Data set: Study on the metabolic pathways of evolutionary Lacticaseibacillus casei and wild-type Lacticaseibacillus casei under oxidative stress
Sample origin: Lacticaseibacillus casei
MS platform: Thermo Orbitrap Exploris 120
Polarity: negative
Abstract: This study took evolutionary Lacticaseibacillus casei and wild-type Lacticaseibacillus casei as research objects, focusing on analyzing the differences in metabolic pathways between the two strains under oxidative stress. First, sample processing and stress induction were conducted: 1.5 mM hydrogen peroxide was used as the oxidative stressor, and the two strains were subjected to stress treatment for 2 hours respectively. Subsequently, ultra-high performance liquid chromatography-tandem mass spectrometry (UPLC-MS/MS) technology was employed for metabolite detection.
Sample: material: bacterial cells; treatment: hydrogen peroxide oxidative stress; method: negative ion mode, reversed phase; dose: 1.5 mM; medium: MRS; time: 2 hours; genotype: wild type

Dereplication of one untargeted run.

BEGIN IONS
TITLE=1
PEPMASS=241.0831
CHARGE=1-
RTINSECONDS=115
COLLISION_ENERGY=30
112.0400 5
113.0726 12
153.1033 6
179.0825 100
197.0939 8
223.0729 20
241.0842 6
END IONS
Likely formula C10H14N2O5 ([M-H]-, ion C10H13N2O5-). Class: Carboxylic acids and derivatives.
Peak formulas, by exact mass: 112.0400 = C5H6NO2-; 113.0726 = C5H9N2O-; 153.1033 = C8H13N2O- loss of C2O4; 179.0825 = C9H11N2O2- loss of CH2O3; 197.0939 = C9H13N2O3- loss of CO2; 223.0729 = C10H11N2O4- loss of H2O; 241.0842 = precursor
Structure candidates for C10H14N2O5 [M-H]-, most likely first: 0.21 2-(2-aminopent-4-ynoylamino)pentanedioic acid, C#CCC(N)C(=O)NC(CCC(=O)O)C(=O)O; 0.12 2-(2,3-dihydro-1H-pyrrole-2-carbonylamino)pentanedioic acid, O=C(O)CCC(NC(=O)C1CC=CN1)C(=O)O (in silico); 0.67 other

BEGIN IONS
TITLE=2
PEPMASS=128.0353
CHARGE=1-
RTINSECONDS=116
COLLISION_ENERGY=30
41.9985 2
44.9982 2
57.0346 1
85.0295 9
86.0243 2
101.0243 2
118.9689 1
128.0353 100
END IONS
Ion formula C5H6NO3-; adduct and structure open. May be an in-source fragment.
Peak formulas, by exact mass: 41.9985 = CNO- loss of C4H6O2; 44.9982 = CHO2- loss of C4H5NO; 57.0346 = C3H5O- loss of C2HNO2; 85.0295 = C4H5O2- loss of HNCO; 86.0243 = C3H4NO2- loss of C2H2O; 101.0243 = C4H5O3- loss of HCN; 128.0353 = precursor

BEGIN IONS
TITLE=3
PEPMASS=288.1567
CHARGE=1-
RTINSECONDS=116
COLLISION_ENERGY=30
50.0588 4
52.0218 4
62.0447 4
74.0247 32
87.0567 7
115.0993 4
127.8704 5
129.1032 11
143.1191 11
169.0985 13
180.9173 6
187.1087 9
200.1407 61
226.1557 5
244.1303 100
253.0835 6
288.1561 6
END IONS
Ion formula C12H22N3O5-; adduct and structure open.
Peak formulas, by exact mass: 74.0247 = C2H4NO2-; 87.0567 = C3H7N2O-; 129.1032 = C6H13N2O-; 143.1191 = C7H15N2O-; 169.0985 = C8H13N2O2-; 187.1087 = C8H15N2O3-; 200.1407 = C9H18N3O2- loss of C3H4O3; 226.1557 = C11H20N3O2- loss of CH2O3; 244.1303 = C10H18N3O4- loss of C2H4O; 288.1561 = precursor
